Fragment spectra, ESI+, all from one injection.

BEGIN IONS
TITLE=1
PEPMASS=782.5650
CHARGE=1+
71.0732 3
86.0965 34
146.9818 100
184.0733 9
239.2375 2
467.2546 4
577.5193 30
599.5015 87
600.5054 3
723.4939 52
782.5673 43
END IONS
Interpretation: Ion formula C42H82NNaO8P+; adduct and structure open. Likely class: Glycerophospholipids. (p = 0.97).
Peak assignments: 86.0965 C5H12N+; 146.9818 C2H5NaO4P+; 467.2546 C23H41NaO6P+; 723.4939 C39H73NaO8P+ (C3H9N lost); 782.5673 precursor

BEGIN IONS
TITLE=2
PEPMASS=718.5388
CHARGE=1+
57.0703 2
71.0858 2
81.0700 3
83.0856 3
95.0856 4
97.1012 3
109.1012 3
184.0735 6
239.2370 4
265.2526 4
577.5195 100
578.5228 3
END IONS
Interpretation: Ion formula C39H77NO8P+; adduct and structure open. Likely class: Glycerophospholipids. (p = 1.00).
Peak assignments: 95.0856 C7H11+; 184.0735 C5H15NO4P+; 265.2526 C18H33O+; 577.5195 C37H69O4+

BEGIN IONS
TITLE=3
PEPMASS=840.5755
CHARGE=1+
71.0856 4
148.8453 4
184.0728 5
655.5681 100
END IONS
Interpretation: Ion formula C46H83NO10P+; adduct and structure open. Likely class: Glycerophospholipids. (p = 0.98).
Peak assignments: 71.0856 C5H11+; 184.0728 C5H15NO4P+; 655.5681 C43H75O4+

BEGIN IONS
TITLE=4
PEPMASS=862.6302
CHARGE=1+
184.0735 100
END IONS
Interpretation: phosphatidylcholine; PC 42:6; C50H88NO8P; [M+H]+. Sum composition; the individual chains are not resolved.
Peak assignments: 184.0735 C5H15NO4P+

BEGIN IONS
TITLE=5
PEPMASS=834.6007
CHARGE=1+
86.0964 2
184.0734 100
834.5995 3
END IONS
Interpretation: Lipid PC 40:6 (C48H84NO8P, [M+H]+); chains and positions are not fixed. (p = 0.98).
Peak assignments: 184.0734 C5H15NO4P+; 834.5995 precursor

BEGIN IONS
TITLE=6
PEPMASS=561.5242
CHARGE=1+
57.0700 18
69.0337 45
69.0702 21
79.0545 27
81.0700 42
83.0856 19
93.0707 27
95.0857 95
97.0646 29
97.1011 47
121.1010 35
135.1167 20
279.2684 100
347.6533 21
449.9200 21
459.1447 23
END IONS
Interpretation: Best ion formula, uncertain: C37H69O3+. (p = 0.70).
Peak assignments: 57.0700 C4H9+; 69.0337 C4H5O+; 69.0702 C5H9+; 79.0545 C6H7+; 81.0700 C6H9+; 83.0856 C6H11+; 93.0707 C7H9+; 95.0857 C7H11+; 97.0646 C6H9O+; 97.1011 C7H13+; 121.1010 C9H13+; 135.1167 C10H15+; 279.2684 C19H35O+

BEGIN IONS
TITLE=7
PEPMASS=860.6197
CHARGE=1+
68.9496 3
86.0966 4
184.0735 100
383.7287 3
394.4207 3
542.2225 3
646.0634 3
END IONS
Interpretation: PC 42:7, C50H86NO8P, [M+H]+; phosphatidylcholine by its class-specific fragments.
Peak assignments: 86.0966 C5H12N+; 184.0735 C5H15NO4P+

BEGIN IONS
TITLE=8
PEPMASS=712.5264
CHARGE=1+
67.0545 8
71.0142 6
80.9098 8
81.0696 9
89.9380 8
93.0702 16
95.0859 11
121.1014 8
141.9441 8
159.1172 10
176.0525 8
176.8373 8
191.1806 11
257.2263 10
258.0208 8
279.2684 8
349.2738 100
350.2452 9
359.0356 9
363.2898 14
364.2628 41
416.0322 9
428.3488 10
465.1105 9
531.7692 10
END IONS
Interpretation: Ion formula C40H75NO7P+; adduct and structure open. Likely class: Glycerophospholipids. (p = 0.97).
Peak assignments: 67.0545 C5H7+; 81.0696 C6H9+; 93.0702 C7H9+; 95.0859 C7H11+; 121.1014 C9H13+; 159.1172 C12H15+; 257.2263 C19H29+; 279.2684 C19H35O+; 349.2738 C22H37O3+; 350.2452 C17H37NO4P+; 363.2898 C23H39O3+

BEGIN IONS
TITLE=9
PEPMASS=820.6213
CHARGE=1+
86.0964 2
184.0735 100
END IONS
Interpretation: Ion C48H87NO7P+, likely [M+H]+ of C48H86NO7P; structure open. Likely class: Glycerophospholipids. (p = 0.94).
Peak assignments: 184.0735 C5H15NO4P+

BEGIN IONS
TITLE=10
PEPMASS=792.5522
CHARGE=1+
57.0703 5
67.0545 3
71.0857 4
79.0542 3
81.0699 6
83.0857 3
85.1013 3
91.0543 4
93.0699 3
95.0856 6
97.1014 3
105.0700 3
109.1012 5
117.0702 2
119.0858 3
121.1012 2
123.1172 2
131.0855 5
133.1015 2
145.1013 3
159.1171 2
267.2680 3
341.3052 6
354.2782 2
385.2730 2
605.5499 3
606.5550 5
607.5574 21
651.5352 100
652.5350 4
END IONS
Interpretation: Fragments are those of a phosphatidylethanolamine. Mass fits PE 40:6, C45H78NO8P, as [M+H]+.
Peak assignments: 57.0703 C4H9+; 71.0857 C5H11+; 81.0699 C6H9+; 95.0856 C7H11+; 109.1012 C8H13+; 131.0855 C10H11+; 341.3052 C21H41O3+; 651.5352 C43H71O4+

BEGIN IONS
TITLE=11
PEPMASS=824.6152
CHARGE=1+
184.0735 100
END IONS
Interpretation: Best ion formula, uncertain: C47H87NO8P+.
Peak assignments: 184.0735 C5H15NO4P+

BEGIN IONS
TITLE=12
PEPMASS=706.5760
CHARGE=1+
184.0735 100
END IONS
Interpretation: Level 3: PC O-31:0 | C39H80NO7P | [M+H]+.
Peak assignments: 184.0735 C5H15NO4P+

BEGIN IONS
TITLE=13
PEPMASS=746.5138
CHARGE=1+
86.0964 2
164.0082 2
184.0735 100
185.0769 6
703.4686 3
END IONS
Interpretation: Ion formula C41H74NNaO7P+; adduct and structure open. Likely class: Glycerophospholipids. This ion alone may not settle the call. (p = 0.90).

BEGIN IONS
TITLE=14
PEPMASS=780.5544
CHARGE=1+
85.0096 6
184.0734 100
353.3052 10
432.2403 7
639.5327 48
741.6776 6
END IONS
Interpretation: Ion formula C42H80NNaO8P+; adduct and structure open. Likely class: Glycerophospholipids. This ion alone may not settle the call. (p = 0.93).
Peak assignments: 353.3052 C22H41O3+; 639.5327 C40H72NaO4+

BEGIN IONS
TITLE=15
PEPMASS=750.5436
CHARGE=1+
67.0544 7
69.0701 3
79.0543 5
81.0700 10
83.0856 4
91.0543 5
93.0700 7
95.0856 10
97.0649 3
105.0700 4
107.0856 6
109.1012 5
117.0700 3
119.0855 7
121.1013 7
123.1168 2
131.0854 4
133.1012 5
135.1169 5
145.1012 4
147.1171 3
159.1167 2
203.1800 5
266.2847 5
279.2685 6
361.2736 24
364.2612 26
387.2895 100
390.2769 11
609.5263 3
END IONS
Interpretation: Ion formula C43H77NO7P+; adduct and structure open. Likely class: Glycerophospholipids. (p = 1.00).
Peak assignments: 67.0544 C5H7+; 79.0543 C6H7+; 81.0700 C6H9+; 91.0543 C7H7+; 93.0700 C7H9+; 95.0856 C7H11+; 105.0700 C8H9+; 107.0856 C8H11+; 109.1012 C8H13+; 119.0855 C9H11+; 121.1013 C9H13+; 131.0854 C10H11+; 133.1012 C10H13+; 135.1169 C10H15+; 203.1800 C15H23+; 266.2847 C18H36N+; 279.2685 C19H35O+; 361.2736 C23H37O3+; 364.2612 C18H39NO4P+; 387.2895 C25H39O3+; 390.2769 C20H41NO4P+

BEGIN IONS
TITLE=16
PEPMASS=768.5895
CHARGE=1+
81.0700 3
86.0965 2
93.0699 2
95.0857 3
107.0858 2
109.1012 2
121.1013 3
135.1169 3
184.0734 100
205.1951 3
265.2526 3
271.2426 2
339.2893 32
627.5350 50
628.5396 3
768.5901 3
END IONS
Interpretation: Level 3: PC O-36:4 | C44H82NO7P | [M+H]+.
Peak assignments: 184.0734 C5H15NO4P+; 339.2893 C21H39O3+; 627.5350 C41H71O4+; 768.5901 precursor

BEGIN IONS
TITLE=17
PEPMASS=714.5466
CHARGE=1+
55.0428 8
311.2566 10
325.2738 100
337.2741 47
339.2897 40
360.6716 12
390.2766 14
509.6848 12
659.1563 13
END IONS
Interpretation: Ion formula C40H77NO7P+; adduct and structure open. Likely class: Glycerophospholipids. (p = 1.00).
Peak assignments: 325.2738 C20H37O3+; 337.2741 C21H37O3+; 339.2897 C21H39O3+; 390.2766 C20H41NO4P+

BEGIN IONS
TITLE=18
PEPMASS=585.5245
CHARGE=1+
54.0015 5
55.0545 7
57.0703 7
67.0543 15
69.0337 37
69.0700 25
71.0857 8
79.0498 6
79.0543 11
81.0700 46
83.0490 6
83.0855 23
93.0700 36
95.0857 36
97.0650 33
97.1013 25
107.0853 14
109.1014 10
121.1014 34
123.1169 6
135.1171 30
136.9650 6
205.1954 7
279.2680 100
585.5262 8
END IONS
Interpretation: Ion formula C39H69O3+; adduct and structure open. This ion alone may not settle the call. (p = 0.92).
Peak assignments: 55.0545 C4H7+; 57.0703 C4H9+; 67.0543 C5H7+; 69.0337 C4H5O+; 69.0700 C5H9+; 71.0857 C5H11+; 79.0543 C6H7+; 81.0700 C6H9+; 83.0490 C5H7O+; 83.0855 C6H11+; 93.0700 C7H9+; 95.0857 C7H11+; 97.0650 C6H9O+; 97.1013 C7H13+; 107.0853 C8H11+; 109.1014 C8H13+; 121.1014 C9H13+; 123.1169 C9H15+; 135.1171 C10H15+; 205.1954 C15H25+; 279.2680 C19H35O+; 585.5262 precursor

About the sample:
Organism: Homo sapiens
Acquired on: Thermo Q Exactive Orbitrap
Run details: strain: LNCaP AI; material: LNCaP AI cells; method: positive polarity, reversed-phase C18; extract: butanol-methanol (1:1); chromatography: Reversed phase; Acquity CSH C18 (100 x 2.1mm, 1.7um)
Dataset: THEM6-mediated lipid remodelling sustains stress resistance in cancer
